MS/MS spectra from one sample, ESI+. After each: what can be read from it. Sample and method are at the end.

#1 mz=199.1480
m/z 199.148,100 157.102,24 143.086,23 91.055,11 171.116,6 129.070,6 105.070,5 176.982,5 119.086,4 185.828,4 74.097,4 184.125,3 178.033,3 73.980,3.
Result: Ion formula C15H19+; adduct and structure open. (p = 1.00). RT 4.5 min.
Peak formulas, by exact mass: 91.055 C7H7+ | 105.070 C8H9+ | 119.086 C9H11+ | 129.070 C10H9+ | 143.086 C11H11+ | 157.102 C12H13+ | 184.125 C14H16+• | 199.148 C15H19+ precursor

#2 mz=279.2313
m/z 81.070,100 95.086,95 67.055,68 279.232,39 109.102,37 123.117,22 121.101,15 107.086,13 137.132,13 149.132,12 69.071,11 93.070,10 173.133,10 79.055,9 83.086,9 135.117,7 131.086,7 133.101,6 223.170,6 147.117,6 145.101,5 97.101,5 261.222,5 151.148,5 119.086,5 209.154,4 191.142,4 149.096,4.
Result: Ion formula C18H31O2+; adduct and structure open. (p = 1.00). RT 4.9 min.
Peak formulas, by exact mass: 67.055 C5H7+ | 69.071 C5H9+ | 79.055 C6H7+ | 81.070 C6H9+ | 83.086 C6H11+ | 93.070 C7H9+ | 95.086 C7H11+ | 97.101 C7H13+ | 107.086 C8H11+ | 109.102 C8H13+ | 119.086 C9H11+ | 121.101 C9H13+ | 123.117 C9H15+ | 131.086 C10H11+ | 133.101 C10H13+ | 135.117 C10H15+ | 137.132 C10H17+ | 145.101 C11H13+ | 147.117 C11H15+ | 149.096 C10H13O+ | 149.132 C11H17+ | 151.148 C11H19+ | 209.154 C13H21O2+ | 223.170 C14H23O2+ | 261.222 C18H29O+ | 279.232 C18H31O2+ precursor

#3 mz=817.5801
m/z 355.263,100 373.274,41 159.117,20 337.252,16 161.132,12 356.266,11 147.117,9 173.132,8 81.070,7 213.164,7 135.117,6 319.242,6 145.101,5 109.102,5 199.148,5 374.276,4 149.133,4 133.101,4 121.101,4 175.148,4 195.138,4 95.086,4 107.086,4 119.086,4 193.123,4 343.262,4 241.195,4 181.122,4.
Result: Ion formula C48H81O10+; adduct and structure open. Class: Steroids and steroid derivatives. (p = 1.00). RT 4.5 min.
Ranked candidates for C24H40O5 [2M+H]+: Muricholic acid, CC(CCC(=O)O)C1CCC2C3C(O)C(O)C4CC(O)CCC4(C)C3CCC12C: 0.30 | other: 0.70
Peak formulas, by exact mass: 81.070 C6H9+ | 109.102 C8H13+ | 121.101 C9H13+ | 133.101 C10H13+ | 135.117 C10H15+ | 145.101 C11H13+ | 147.117 C11H15+ | 149.133 C11H17+ | 159.117 C12H15+ | 161.132 C12H17+ | 173.132 C13H17+ | 175.148 C13H19+ | 199.148 C15H19+ | 213.164 C16H21+ | 319.242 C24H31+ | 337.252 C24H33O+ | 355.263 C24H35O2+ | 373.274 C24H37O3+

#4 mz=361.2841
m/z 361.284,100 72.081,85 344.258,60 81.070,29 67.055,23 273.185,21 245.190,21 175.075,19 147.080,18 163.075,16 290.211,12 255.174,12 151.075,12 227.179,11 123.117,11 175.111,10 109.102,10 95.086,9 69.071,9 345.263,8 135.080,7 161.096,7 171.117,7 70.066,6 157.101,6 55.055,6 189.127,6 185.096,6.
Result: Likely formula C22H36N2O2 ([M+H]+, ion C22H37N2O2+). (p = 0.74). RT 4.6 min.
Peak formulas, by exact mass: 55.055 C4H7+ | 67.055 C5H7+ | 69.071 C5H9+ | 70.066 C4H8N+ | 72.081 C4H10N+ | 81.070 C6H9+ | 95.086 C7H11+ | 109.102 C8H13+ | 123.117 C9H15+ | 135.080 C9H11O+ | 147.080 C10H11O+ | 151.075 C9H11O2+ | 157.101 C12H13+ | 161.096 C11H13O+ | 163.075 C10H11O2+ | 171.117 C13H15+ | 175.075 C11H11O2+ | 175.111 C12H15O+ | 185.096 C13H13O+ | 189.127 C13H17O+ | 227.179 C17H23+ | 245.190 C17H25O+ | 273.185 C18H25O2+ | 290.211 C18H28NO2+ | 344.258 C22H34NO2+ | 361.284 C22H37N2O2+ precursor

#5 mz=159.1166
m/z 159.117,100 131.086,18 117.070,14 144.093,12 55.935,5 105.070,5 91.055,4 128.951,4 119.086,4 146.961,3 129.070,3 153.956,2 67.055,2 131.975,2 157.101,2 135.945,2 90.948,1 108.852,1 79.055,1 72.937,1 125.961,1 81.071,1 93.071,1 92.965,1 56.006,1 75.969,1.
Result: Ion formula C12H15+; adduct and structure open. (p = 1.00). RT 4.5 min.
Ranked candidates for C12H16O [M+H-H2O]+: 4,6-dimethyl-1,2,3,4-tetrahydronaphthalen-1-ol, Cc1ccc2c(c1)C(C)CCC2O: 0.09 | 1,6-dimethyl-3,4-dihydro-2H-naphthalen-1-ol, Cc1ccc2c(c1)CCCC2(C)O: 0.09 | 4,5-dimethyl-1,2,3,4-tetrahydronaphthalen-1-ol, Cc1cccc2c1C(C)CCC2O: 0.05 | 2,2,5-trimethyl-1,3-dihydroinden-1-ol, Cc1ccc2c(c1)CC(C)(C)C2O: 0.03 | other: 0.74
Peak formulas, by exact mass: 67.055 C5H7+ | 79.055 C6H7+ | 81.071 C6H9+ | 91.055 C7H7+ | 93.071 C7H9+ | 105.070 C8H9+ | 117.070 C9H9+ | 119.086 C9H11+ | 129.070 C10H9+ | 131.086 C10H11+ | 144.093 C11H12+• | 159.117 C12H15+ precursor

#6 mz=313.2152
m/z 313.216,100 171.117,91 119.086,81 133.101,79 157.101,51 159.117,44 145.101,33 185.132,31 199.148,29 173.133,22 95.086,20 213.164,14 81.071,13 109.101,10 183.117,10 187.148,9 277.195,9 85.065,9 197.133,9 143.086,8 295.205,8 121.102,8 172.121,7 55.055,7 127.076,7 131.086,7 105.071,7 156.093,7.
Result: Tentative composition C21H29O2+. (p = 0.81). RT 4.5 min.
Peak formulas, by exact mass: 55.055 C4H7+ | 81.071 C6H9+ | 85.065 C5H9O+ | 95.086 C7H11+ | 105.071 C8H9+ | 109.101 C8H13+ | 119.086 C9H11+ | 121.102 C9H13+ | 127.076 C7H11O2+ | 131.086 C10H11+ | 133.101 C10H13+ | 143.086 C11H11+ | 145.101 C11H13+ | 157.101 C12H13+ | 159.117 C12H15+ | 171.117 C13H15+ | 173.133 C13H17+ | 183.117 C14H15+ | 185.132 C14H17+ | 187.148 C14H19+ | 197.133 C15H17+ | 199.148 C15H19+ | 213.164 C16H21+ | 277.195 C21H25+ | 295.205 C21H27O+ | 313.216 C21H29O2+ precursor

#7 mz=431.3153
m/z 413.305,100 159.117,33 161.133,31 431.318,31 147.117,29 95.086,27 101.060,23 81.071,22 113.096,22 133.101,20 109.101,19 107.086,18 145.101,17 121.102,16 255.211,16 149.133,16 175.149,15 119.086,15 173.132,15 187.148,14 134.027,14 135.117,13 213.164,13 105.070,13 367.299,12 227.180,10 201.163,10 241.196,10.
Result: Ion formula C27H43O4+; adduct and structure open. Class: Steroids and steroid derivatives. (p = 1.00). RT 4.8 min.
Peak formulas, by exact mass: 81.071 C6H9+ | 95.086 C7H11+ | 101.060 C5H9O2+ | 105.070 C8H9+ | 107.086 C8H11+ | 109.101 C8H13+ | 113.096 C7H13O+ | 119.086 C9H11+ | 121.102 C9H13+ | 133.101 C10H13+ | 135.117 C10H15+ | 145.101 C11H13+ | 147.117 C11H15+ | 149.133 C11H17+ | 159.117 C12H15+ | 161.133 C12H17+ | 173.132 C13H17+ | 175.149 C13H19+ | 187.148 C14H19+ | 213.164 C16H21+ | 227.180 C17H23+ | 241.196 C18H25+ | 255.211 C19H27+ | 367.299 C26H39O+ | 413.305 C27H41O3+ | 431.318 C27H43O4+ precursor

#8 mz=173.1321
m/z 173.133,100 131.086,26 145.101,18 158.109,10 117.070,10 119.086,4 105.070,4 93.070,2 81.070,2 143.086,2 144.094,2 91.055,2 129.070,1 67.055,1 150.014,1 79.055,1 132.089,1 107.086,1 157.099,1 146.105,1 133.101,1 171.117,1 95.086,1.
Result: Ion formula C13H17+; adduct and structure open. (p = 1.00). RT 4.5 min.
Peak formulas, by exact mass: 67.055 C5H7+ | 81.070 C6H9+ | 91.055 C7H7+ | 93.070 C7H9+ | 105.070 C8H9+ | 117.070 C9H9+ | 119.086 C9H11+ | 129.070 C10H9+ | 131.086 C10H11+ | 143.086 C11H11+ | 145.101 C11H13+ | 158.109 C12H14+• | 173.133 C13H17+ precursor

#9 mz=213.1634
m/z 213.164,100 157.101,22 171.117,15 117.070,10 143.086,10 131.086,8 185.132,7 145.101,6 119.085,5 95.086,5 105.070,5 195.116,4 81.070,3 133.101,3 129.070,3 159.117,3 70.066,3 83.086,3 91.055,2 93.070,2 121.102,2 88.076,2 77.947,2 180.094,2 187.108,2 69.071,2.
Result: Precursor ion composition C16H21+; no structure assigned. RT 4.5 min.
Peak formulas, by exact mass: 69.071 C5H9+ | 81.070 C6H9+ | 83.086 C6H11+ | 91.055 C7H7+ | 93.070 C7H9+ | 95.086 C7H11+ | 105.070 C8H9+ | 117.070 C9H9+ | 119.085 C9H11+ | 121.102 C9H13+ | 129.070 C10H9+ | 131.086 C10H11+ | 133.101 C10H13+ | 143.086 C11H11+ | 145.101 C11H13+ | 157.101 C12H13+ | 159.117 C12H15+ | 171.117 C13H15+ | 185.132 C14H17+ | 213.164 C16H21+ precursor

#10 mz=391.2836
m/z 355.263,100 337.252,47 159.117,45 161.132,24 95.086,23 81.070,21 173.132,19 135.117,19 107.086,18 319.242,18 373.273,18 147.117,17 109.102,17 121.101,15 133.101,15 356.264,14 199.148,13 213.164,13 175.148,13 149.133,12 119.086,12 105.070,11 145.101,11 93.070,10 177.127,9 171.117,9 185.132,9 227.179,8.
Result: Likely formula C24H38O4 ([M+H]+, ion C24H39O4+). (p = 0.80). RT 4.5 min.
Ranked candidates for C24H38O4 [M+H]+: 3beta,6beta-Dihydroxychol-4-en-24-oic Acid, CC(CCC(=O)O)C1CCC2C3CC(O)C4=CC(O)CCC4(C)C3CCC12C: 0.06 | 3beta,7beta-Dihydroxychol-5-en-24-oic Acid, CC(CCC(=O)O)C1CCC2C3C(O)C=C4CC(O)CCC4(C)C3CCC12C: 0.06 | other: 0.88
Peak formulas, by exact mass: 81.070 C6H9+ | 93.070 C7H9+ | 95.086 C7H11+ | 105.070 C8H9+ | 107.086 C8H11+ | 109.102 C8H13+ | 119.086 C9H11+ | 121.101 C9H13+ | 133.101 C10H13+ | 135.117 C10H15+ | 145.101 C11H13+ | 147.117 C11H15+ | 149.133 C11H17+ | 159.117 C12H15+ | 161.132 C12H17+ | 171.117 C13H15+ | 173.132 C13H17+ | 175.148 C13H19+ | 177.127 C12H17O+ | 185.132 C14H17+ | 199.148 C15H19+ | 213.164 C16H21+ | 227.179 C17H23+ | 319.242 C24H31+ | 337.252 C24H33O+ | 355.263 C24H35O2+ | 373.273 C24H37O3+

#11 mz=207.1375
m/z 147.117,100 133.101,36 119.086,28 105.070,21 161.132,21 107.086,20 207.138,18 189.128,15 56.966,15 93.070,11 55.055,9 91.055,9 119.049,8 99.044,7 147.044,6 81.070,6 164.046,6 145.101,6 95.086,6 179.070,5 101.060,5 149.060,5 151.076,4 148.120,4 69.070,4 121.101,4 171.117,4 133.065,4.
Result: Ion formula C13H19O2+; adduct and structure open. (p = 1.00). RT 4.6 min.
Peak formulas, by exact mass: 55.055 C4H7+ | 69.070 C5H9+ | 81.070 C6H9+ | 91.055 C7H7+ | 93.070 C7H9+ | 95.086 C7H11+ | 99.044 C5H7O2+ | 101.060 C5H9O2+ | 105.070 C8H9+ | 107.086 C8H11+ | 119.049 C8H7O+ | 119.086 C9H11+ | 133.101 C10H13+ | 145.101 C11H13+ | 147.117 C11H15+ | 149.060 C9H9O2+ | 151.076 C9H11O2+ | 161.132 C12H17+ | 189.128 C13H17O+ | 207.138 C13H19O2+ precursor

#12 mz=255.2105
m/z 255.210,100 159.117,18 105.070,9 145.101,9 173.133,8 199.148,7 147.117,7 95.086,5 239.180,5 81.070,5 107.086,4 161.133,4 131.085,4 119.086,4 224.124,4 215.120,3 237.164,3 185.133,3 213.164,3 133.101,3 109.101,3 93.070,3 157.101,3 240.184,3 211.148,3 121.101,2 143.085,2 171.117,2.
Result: Ion formula C19H27+; adduct and structure open. (p = 0.96). RT 4.5 min.
Ranked candidates: Androsterone, CC12CCC3C(CCC4CC(O)CCC43C)C1CCC2=O as [M+H-2H2O]+: 0.17 | CC12CCCC1C1=CC=C3C=CCCC3(C)C1CC2 as [M+H]+: 0.16 | other: 0.67
Peak formulas, by exact mass: 81.070 C6H9+ | 93.070 C7H9+ | 95.086 C7H11+ | 105.070 C8H9+ | 107.086 C8H11+ | 109.101 C8H13+ | 119.086 C9H11+ | 121.101 C9H13+ | 131.085 C10H11+ | 133.101 C10H13+ | 143.085 C11H11+ | 145.101 C11H13+ | 147.117 C11H15+ | 157.101 C12H13+ | 159.117 C12H15+ | 161.133 C12H17+ | 171.117 C13H15+ | 173.133 C13H17+ | 185.133 C14H17+ | 199.148 C15H19+ | 211.148 C16H19+ | 213.164 C16H21+ | 239.180 C18H23+ | 255.210 C19H27+ precursor

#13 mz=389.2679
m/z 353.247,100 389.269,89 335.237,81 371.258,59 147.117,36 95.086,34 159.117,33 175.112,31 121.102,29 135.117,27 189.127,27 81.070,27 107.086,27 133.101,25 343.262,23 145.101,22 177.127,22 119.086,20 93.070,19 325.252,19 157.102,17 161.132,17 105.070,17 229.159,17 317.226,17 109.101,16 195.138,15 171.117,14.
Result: Ion formula C24H37O4+; adduct and structure open. (p = 1.00). RT 4.9 min.
Peak formulas, by exact mass: 81.070 C6H9+ | 93.070 C7H9+ | 95.086 C7H11+ | 105.070 C8H9+ | 107.086 C8H11+ | 109.101 C8H13+ | 119.086 C9H11+ | 121.102 C9H13+ | 133.101 C10H13+ | 135.117 C10H15+ | 145.101 C11H13+ | 147.117 C11H15+ | 157.102 C12H13+ | 159.117 C12H15+ | 161.132 C12H17+ | 171.117 C13H15+ | 175.112 C12H15O+ | 177.127 C12H17O+ | 189.127 C13H17O+ | 195.138 C12H19O2+ | 229.159 C16H21O+ | 317.226 C24H29+ | 325.252 C23H33O+ | 335.237 C24H31O+ | 353.247 C24H33O2+ | 371.258 C24H35O3+ | 389.269 C24H37O4+ precursor

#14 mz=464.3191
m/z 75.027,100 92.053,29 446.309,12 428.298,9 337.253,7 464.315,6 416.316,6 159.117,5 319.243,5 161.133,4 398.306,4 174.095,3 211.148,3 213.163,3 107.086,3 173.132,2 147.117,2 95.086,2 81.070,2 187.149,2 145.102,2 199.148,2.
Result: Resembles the [M+H]+ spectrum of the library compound (CSCCNC1CCC2(C)C(C1)CC(O)C1C2CC(O)C2(C)C(C(C)CCC(=O)O)CCC12, m/z 482.3299); the precursor differs by -H2O. That gives C27H46NO3S+. Probably water lost: an anhydro form, or an in-source dehydration ion of the same compound; the site is not known. The link is tentative. RT 4.8 min.
Peak formulas, by exact mass: 75.027 C3H7S+ | 81.070 C6H9+ | 92.053 C3H10NS+ | 95.086 C7H11+ | 107.086 C8H11+ | 145.102 C11H13+ | 147.117 C11H15+ | 159.117 C12H15+ | 161.133 C12H17+ | 173.132 C13H17+ | 187.149 C14H19+ | 199.148 C15H19+ | 211.148 C16H19+ | 319.243 C24H31+ | 337.253 C24H33O+ | 428.298 C27H42NOS+ | 446.309 C27H44NO2S+ | 464.315 C27H46NO3S+ precursor

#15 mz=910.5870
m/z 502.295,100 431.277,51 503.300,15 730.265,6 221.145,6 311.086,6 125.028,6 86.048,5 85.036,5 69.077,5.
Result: Not annotated. RT 4.7 min.

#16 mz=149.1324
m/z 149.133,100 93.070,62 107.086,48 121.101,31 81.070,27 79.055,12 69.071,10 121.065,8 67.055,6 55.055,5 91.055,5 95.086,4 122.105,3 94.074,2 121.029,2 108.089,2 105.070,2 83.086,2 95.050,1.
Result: Ion formula C11H17+; adduct and structure open. (p = 1.00). RT 4.4 min.
Peak formulas, by exact mass: 55.055 C4H7+ | 67.055 C5H7+ | 69.071 C5H9+ | 79.055 C6H7+ | 81.070 C6H9+ | 91.055 C7H7+ | 93.070 C7H9+ | 95.086 C7H11+ | 107.086 C8H11+ | 121.101 C9H13+ | 149.133 C11H17+ precursor

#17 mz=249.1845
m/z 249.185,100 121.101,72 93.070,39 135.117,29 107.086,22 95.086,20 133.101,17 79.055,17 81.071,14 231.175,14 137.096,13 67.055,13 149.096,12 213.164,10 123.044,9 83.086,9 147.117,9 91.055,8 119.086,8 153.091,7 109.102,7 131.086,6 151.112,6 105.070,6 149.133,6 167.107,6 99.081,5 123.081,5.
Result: Ion formula C16H25O2+; adduct and structure open. (p = 1.00). RT 4.5 min.
Peak formulas, by exact mass: 67.055 C5H7+ | 79.055 C6H7+ | 81.071 C6H9+ | 83.086 C6H11+ | 91.055 C7H7+ | 93.070 C7H9+ | 95.086 C7H11+ | 99.081 C6H11O+ | 105.070 C8H9+ | 107.086 C8H11+ | 109.102 C8H13+ | 119.086 C9H11+ | 121.101 C9H13+ | 123.044 C7H7O2+ | 123.081 C8H11O+ | 131.086 C10H11+ | 133.101 C10H13+ | 135.117 C10H15+ | 137.096 C9H13O+ | 147.117 C11H15+ | 149.096 C10H13O+ | 149.133 C11H17+ | 151.112 C10H15O+ | 153.091 C9H13O2+ | 167.107 C10H15O2+ | 213.164 C16H21+ | 231.175 C16H23O+ | 249.185 C16H25O2+ precursor

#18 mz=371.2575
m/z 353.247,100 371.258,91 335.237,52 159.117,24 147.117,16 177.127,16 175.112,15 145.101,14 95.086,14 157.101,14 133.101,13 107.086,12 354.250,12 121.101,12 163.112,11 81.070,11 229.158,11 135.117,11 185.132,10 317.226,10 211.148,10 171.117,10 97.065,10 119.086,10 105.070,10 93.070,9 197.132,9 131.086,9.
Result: Ion formula C24H35O3+; adduct and structure open. (p = 1.00). RT 4.8 min.
Peak formulas, by exact mass: 81.070 C6H9+ | 93.070 C7H9+ | 95.086 C7H11+ | 97.065 C6H9O+ | 105.070 C8H9+ | 107.086 C8H11+ | 119.086 C9H11+ | 121.101 C9H13+ | 131.086 C10H11+ | 133.101 C10H13+ | 135.117 C10H15+ | 145.101 C11H13+ | 147.117 C11H15+ | 157.101 C12H13+ | 159.117 C12H15+ | 163.112 C11H15O+ | 171.117 C13H15+ | 175.112 C12H15O+ | 177.127 C12H17O+ | 185.132 C14H17+ | 197.132 C15H17+ | 211.148 C16H19+ | 229.158 C16H21O+ | 317.226 C24H29+ | 335.237 C24H31O+ | 353.247 C24H33O2+ | 371.258 C24H35O3+ precursor

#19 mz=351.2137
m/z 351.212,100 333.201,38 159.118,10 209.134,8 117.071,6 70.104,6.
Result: Not annotated. RT 4.8 min.

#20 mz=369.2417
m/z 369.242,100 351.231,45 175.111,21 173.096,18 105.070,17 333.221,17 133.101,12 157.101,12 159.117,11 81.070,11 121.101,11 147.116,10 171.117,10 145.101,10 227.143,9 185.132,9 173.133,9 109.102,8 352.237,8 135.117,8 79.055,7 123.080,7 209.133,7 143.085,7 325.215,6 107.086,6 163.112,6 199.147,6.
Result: Ion formula C24H33O3+; adduct and structure open. Class: Steroids and steroid derivatives. (p = 1.00). RT 4.8 min.
Peak formulas, by exact mass: 79.055 C6H7+ | 81.070 C6H9+ | 105.070 C8H9+ | 107.086 C8H11+ | 109.102 C8H13+ | 121.101 C9H13+ | 123.080 C8H11O+ | 133.101 C10H13+ | 135.117 C10H15+ | 143.085 C11H11+ | 145.101 C11H13+ | 147.116 C11H15+ | 157.101 C12H13+ | 159.117 C12H15+ | 163.112 C11H15O+ | 171.117 C13H15+ | 173.096 C12H13O+ | 173.133 C13H17+ | 185.132 C14H17+ | 209.133 C16H17+ | 227.143 C16H19O+ | 333.221 C24H29O+ | 351.231 C24H31O2+ | 369.242 C24H33O3+ precursor

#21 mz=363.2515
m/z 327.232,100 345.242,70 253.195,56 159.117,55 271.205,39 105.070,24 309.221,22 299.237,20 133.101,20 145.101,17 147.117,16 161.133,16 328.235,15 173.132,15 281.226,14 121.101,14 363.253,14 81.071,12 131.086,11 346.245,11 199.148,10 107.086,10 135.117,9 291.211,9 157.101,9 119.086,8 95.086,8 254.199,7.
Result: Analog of Digitoxigenin (CC12CCC(O)CC1CCC1C2CCC2(C)C(C3=CC(=O)OC3)CCC12O); mass difference -12.0000, -C. Likely C22H34O4, observed as [M+H]+. The formula is firmer than the structure. RT 4.7 min.
Peak formulas, by exact mass: 81.071 C6H9+ | 95.086 C7H11+ | 105.070 C8H9+ | 107.086 C8H11+ | 119.086 C9H11+ | 121.101 C9H13+ | 131.086 C10H11+ | 133.101 C10H13+ | 135.117 C10H15+ | 145.101 C11H13+ | 147.117 C11H15+ | 157.101 C12H13+ | 159.117 C12H15+ | 161.133 C12H17+ | 173.132 C13H17+ | 199.148 C15H19+ | 281.226 C21H29+ | 309.221 C22H29O+ | 327.232 C22H31O2+ | 345.242 C22H33O3+ | 363.253 C22H35O4+ precursor

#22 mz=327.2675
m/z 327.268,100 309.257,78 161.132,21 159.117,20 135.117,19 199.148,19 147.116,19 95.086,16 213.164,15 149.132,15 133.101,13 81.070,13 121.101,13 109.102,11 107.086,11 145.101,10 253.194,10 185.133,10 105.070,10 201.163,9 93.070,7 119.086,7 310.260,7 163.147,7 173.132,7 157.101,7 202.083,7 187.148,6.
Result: Ion formula C23H35O+; adduct and structure open. Class: Steroids and steroid derivatives. (p = 1.00). RT 4.5 min.
Ranked candidates for C23H34O [M+H]+: C=C1C=CCC23CCC4C(CCC5CC(O)CCC54C)C2CCC13: 0.07 | C#CC(C)C1CCC2C3CC=C4CC(O)CCC4(C)C3CCC12C: 0.06 | CC1CC(O)CC2CCC3=C4CCC5CCCCC5C4=CCC3C12: 0.03 | other: 0.84
Peak formulas, by exact mass: 81.070 C6H9+ | 93.070 C7H9+ | 95.086 C7H11+ | 105.070 C8H9+ | 107.086 C8H11+ | 109.102 C8H13+ | 119.086 C9H11+ | 121.101 C9H13+ | 133.101 C10H13+ | 135.117 C10H15+ | 145.101 C11H13+ | 147.116 C11H15+ | 149.132 C11H17+ | 157.101 C12H13+ | 159.117 C12H15+ | 161.132 C12H17+ | 163.147 C12H19+ | 173.132 C13H17+ | 185.133 C14H17+ | 187.148 C14H19+ | 199.148 C15H19+ | 201.163 C15H21+ | 213.164 C16H21+ | 309.257 C23H33+ | 327.268 C23H35O+ precursor

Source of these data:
Organism or sample type: Rattus norvegicus
MS platform: Q Exactive
Preparation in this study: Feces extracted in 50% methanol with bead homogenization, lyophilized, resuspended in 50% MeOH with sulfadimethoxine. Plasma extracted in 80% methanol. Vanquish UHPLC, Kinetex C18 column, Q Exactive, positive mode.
Strain: Sprague Dawley
Latitude and longitude as deposited: 42.06 N, 87.67 W
Extract: methanol-water methanol-water (1:1)
Method: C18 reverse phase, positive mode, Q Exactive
Treatment: control diet
Material: feces
Time: time point 1
Project: ONR Primary - Stool and Plasma
Accession: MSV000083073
